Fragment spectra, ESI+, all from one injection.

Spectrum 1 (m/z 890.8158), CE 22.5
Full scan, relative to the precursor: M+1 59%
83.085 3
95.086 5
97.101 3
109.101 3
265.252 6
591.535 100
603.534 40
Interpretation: Level 3: TG 53:2 | C56H104O6 | [M+NH4]+. Only the total of carbons and double bonds is known. It comes off at 14.7 min.
Peaks: 603.534 = C39H71O4+; 591.535 = C38H71O4+; 265.252 = C18H33O+; 95.086 = C7H11+

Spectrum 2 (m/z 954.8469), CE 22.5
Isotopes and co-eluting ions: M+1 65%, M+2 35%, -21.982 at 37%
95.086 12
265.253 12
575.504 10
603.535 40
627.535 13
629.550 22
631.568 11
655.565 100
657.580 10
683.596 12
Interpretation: [M+NH4]+ of TG 58:5, C61H108O6 (rule-based lipid annotation). Sum composition; the individual chains are not resolved. It comes off at 14.7 min.
Peaks: 683.596 = C45H79O4+; 657.580 = C43H77O4+; 655.565 = C43H75O4+; 631.568 = C41H75O4+; 629.550 = C41H73O4+; 627.535 = C41H71O4+; 603.535 = C39H71O4+; 575.504 = C37H67O4+; 265.253 = C18H33O+; 95.086 = C7H11+

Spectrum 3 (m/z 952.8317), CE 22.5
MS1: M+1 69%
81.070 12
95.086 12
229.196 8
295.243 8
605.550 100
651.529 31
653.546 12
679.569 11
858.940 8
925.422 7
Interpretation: triacylglycerol; TG 58:6; C61H106O6; [M+NH4]+. It comes off at 14.7 min.
Peaks: 679.569 = C45H75O4+; 605.550 = C39H73O4+; 295.243 = C22H31+; 229.196 = C17H25+; 95.086 = C7H11+; 81.070 = C6H9+

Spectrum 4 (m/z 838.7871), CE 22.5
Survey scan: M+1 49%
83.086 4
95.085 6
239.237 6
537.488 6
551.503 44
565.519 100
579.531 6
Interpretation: triacylglycerol; TG 49:0; C52H100O6; [M+NH4]+. Sum composition; the individual chains are not resolved. It comes off at 14.7 min.
Peaks: 579.531 = C37H71O4+; 565.519 = C36H69O4+; 551.503 = C35H67O4+; 537.488 = C34H65O4+; 239.237 = C16H31O+; 95.085 = C7H11+

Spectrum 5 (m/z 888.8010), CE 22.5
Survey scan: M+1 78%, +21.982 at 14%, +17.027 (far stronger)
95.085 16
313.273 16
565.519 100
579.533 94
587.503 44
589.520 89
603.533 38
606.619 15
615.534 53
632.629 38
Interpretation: Level 3: TG 53:3 | C56H102O6 | [M+NH4]+. It comes off at 14.7 min.
Peaks: 615.534 = C40H71O4+; 606.619 = C40H80NO2+; 603.533 = C39H71O4+; 589.520 = C38H69O4+; 587.503 = C38H67O4+; 579.533 = C37H71O4+; 565.519 = C36H69O4+; 313.273 = C19H37O3+; 95.085 = C7H11+

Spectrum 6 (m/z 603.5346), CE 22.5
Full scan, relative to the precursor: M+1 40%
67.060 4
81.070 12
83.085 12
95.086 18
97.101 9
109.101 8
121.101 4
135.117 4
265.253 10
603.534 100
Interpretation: Composition C39H71O4+; not identified further. Class: Glycerolipids. Estimated probability 1.00. It comes off at 14.7 min.
Peaks: 603.534 = C39H71O4+ precursor; 265.253 = C18H33O+; 135.117 = C10H15+; 121.101 = C9H13+; 109.101 = C8H13+; 97.101 = C7H13+; 95.086 = C7H11+; 83.085 = C6H11+; 81.070 = C6H9+

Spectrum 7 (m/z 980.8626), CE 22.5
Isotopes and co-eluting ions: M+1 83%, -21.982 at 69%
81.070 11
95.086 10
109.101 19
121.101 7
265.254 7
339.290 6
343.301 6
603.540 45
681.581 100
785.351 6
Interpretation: Composition C63H114NO6+; not identified further. Class: Glycerolipids. Estimated probability 1.00. It comes off at 14.7 min.
Peaks: 681.581 = C45H77O4+; 343.301 = C24H39O+; 339.290 = C21H39O3+; 265.254 = C18H33O+; 121.101 = C9H13+; 109.101 = C8H13+; 95.086 = C7H11+; 81.070 = C6H9+

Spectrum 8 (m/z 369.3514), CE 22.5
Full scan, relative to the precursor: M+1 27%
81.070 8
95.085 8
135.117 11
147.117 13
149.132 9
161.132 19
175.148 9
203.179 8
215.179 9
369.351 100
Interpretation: Composition C27H45+; not identified further. Class: Steroids and steroid derivatives. Estimated probability 1.00. It comes off at 14.7 min.
Peaks: 369.351 = C27H45+ precursor; 215.179 = C16H23+ (C11H22 lost); 203.179 = C15H23+ (C12H22 lost); 175.148 = C13H19+ (C14H26 lost); 161.132 = C12H17+; 149.132 = C11H17+; 147.117 = C11H15+; 135.117 = C10H15+; 95.085 = C7H11+; 81.070 = C6H9+

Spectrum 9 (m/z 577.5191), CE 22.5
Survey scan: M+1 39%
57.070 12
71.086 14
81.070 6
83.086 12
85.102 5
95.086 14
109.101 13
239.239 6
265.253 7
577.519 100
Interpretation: Composition C37H69O4+; not identified further. Class: Glycerolipids. Estimated probability 1.00. It comes off at 14.7 min.
Peaks: 577.519 = C37H69O4+ precursor; 265.253 = C18H33O+; 109.101 = C8H13+; 95.086 = C7H11+; 85.102 = C6H13+; 83.086 = C6H11+; 81.070 = C6H9+; 71.086 = C5H11+; 57.070 = C4H9+

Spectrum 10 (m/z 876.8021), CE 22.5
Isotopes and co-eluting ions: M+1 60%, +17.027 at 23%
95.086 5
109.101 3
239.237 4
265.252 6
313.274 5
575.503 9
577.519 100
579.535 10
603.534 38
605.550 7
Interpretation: triacylglycerol; TG 52:2; C55H102O6; [M+NH4]+. It comes off at 14.7 min.
Peaks: 605.550 = C39H73O4+; 603.534 = C39H71O4+; 579.535 = C37H71O4+; 577.519 = C37H69O4+; 575.503 = C37H67O4+; 313.274 = C19H37O3+; 265.252 = C18H33O+; 95.086 = C7H11+

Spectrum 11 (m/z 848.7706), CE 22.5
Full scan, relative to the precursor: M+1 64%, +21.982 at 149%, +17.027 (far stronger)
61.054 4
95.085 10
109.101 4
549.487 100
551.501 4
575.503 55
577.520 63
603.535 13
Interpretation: Level 3: TG 50:2 | C53H98O6 | [M+NH4]+. It comes off at 14.8 min.
Peaks: 603.535 = C39H71O4+; 577.520 = C37H69O4+; 575.503 = C37H67O4+; 549.487 = C35H65O4+; 109.101 = C8H13+; 95.085 = C7H11+

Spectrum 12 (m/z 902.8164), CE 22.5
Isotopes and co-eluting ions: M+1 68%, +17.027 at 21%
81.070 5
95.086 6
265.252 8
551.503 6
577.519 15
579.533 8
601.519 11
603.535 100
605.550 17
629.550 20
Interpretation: [M+NH4]+ of TG 54:3, C57H104O6 (rule-based lipid annotation). It comes off at 14.8 min.
Peaks: 629.550 = C41H73O4+; 605.550 = C39H73O4+; 603.535 = C39H71O4+; 601.519 = C39H69O4+; 579.533 = C37H71O4+; 577.519 = C37H69O4+; 551.503 = C35H67O4+; 265.252 = C18H33O+; 95.086 = C7H11+; 81.070 = C6H9+

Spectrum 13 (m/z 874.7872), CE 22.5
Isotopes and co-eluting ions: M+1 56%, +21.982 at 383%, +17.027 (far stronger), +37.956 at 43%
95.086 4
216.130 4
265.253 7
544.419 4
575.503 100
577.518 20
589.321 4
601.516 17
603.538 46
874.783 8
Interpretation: Lipid: TG 52:3 (C55H100O6, [M+NH4]+). It comes off at 14.8 min.
Peaks: 874.783 = C55H104NO6+ precursor; 603.538 = C39H71O4+; 601.516 = C39H69O4+; 577.518 = C37H69O4+; 575.503 = C37H67O4+; 265.253 = C18H33O+; 95.086 = C7H11+

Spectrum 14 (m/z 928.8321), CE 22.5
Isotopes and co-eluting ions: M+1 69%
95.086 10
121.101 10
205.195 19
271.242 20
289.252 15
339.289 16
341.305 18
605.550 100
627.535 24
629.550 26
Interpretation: [M+NH4]+ of TG 56:4, C59H106O6 (rule-based lipid annotation). It comes off at 14.8 min.
Peaks: 629.550 = C41H73O4+; 627.535 = C41H71O4+; 605.550 = C39H73O4+; 341.305 = C21H41O3+; 339.289 = C21H39O3+; 289.252 = C20H33O+; 271.242 = C20H31+; 205.195 = C15H25+; 121.101 = C9H13+; 95.086 = C7H11+

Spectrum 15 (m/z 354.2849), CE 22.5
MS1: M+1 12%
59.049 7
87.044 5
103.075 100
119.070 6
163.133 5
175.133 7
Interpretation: C17H40NO6+; most likely C17H36O6 as [M+NH4]+. No structure assigned. Class: Organooxygen compounds. Estimated probability 0.93. It comes off at 14.8 min.
Possible structures for C17H36O6 [M+NH4]+ (probability): CCCCOCCOCCOCOCCOCCOCCCC: 24%; not listed: 76%
Peaks: 175.133 = C9H19O3+ (C8H21NO3 lost); 163.133 = C8H19O3+ (C9H21NO3 lost); 119.070 = C5H11O3+; 103.075 = C5H11O2+; 87.044 = C4H7O2+; 59.049 = C3H7O+

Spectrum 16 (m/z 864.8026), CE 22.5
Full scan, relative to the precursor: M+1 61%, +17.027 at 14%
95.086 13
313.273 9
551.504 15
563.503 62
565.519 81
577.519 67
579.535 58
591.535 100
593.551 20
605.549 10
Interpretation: [M+NH4]+ of TG 51:1, C54H102O6 (rule-based lipid annotation). It comes off at 14.8 min.
Peaks: 605.549 = C39H73O4+; 593.551 = C38H73O4+; 591.535 = C38H71O4+; 579.535 = C37H71O4+; 577.519 = C37H69O4+; 565.519 = C36H69O4+; 563.503 = C36H67O4+; 551.504 = C35H67O4+; 313.273 = C19H37O3+; 95.086 = C7H11+

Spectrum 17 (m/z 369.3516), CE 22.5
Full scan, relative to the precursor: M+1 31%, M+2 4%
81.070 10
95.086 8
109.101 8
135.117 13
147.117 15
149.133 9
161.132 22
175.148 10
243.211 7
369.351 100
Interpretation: Composition C27H45+; not identified further. Class: Steroids and steroid derivatives. Possibly formed in the source. Estimated probability 1.00. It comes off at 14.9 min.
Peaks: 369.351 = C27H45+ precursor; 243.211 = C18H27+ (C9H18 lost); 175.148 = C13H19+ (C14H26 lost); 161.132 = C12H17+; 149.133 = C11H17+; 147.117 = C11H15+; 135.117 = C10H15+; 109.101 = C8H13+; 95.086 = C7H11+; 81.070 = C6H9+

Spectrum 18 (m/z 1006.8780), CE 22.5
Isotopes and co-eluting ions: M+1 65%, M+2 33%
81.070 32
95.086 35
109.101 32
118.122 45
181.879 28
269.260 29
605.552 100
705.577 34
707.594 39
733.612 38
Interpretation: Composition C65H116NO6+; not identified further. Class: Glycerolipids. Estimated probability 0.92. It comes off at 14.9 min.
Peaks: 733.612 = C49H81O4+; 707.594 = C47H79O4+; 605.552 = C39H73O4+; 109.101 = C8H13+; 95.086 = C7H11+; 81.070 = C6H9+

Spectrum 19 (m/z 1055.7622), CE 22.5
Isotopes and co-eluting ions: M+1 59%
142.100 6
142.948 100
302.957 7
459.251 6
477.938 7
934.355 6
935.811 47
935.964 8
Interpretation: Unassigned. It comes off at 14.9 min.

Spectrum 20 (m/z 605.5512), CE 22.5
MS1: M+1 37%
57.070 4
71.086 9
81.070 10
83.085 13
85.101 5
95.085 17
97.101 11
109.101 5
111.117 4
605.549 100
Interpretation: Tentative composition C39H73O4+. Class: Glycerolipids. Estimated probability 0.83. Possibly an in-source product of scan 18. It comes off at 14.9 min.
Peaks: 605.549 = C39H73O4+ precursor; 111.117 = C8H15+; 109.101 = C8H13+; 97.101 = C7H13+; 95.085 = C7H11+; 85.101 = C6H13+; 83.085 = C6H11+; 81.070 = C6H9+; 71.086 = C5H11+; 57.070 = C4H9+

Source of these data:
Source: Homo sapiens
Mass spectrometer: Thermo Q Exactive Orbitrap
Strain: HepG2
Method: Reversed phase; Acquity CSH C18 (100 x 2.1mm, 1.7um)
Treatment: untreated control
Material: HepG2 cells
Time: 24 h
Sample: variable: Control
Title: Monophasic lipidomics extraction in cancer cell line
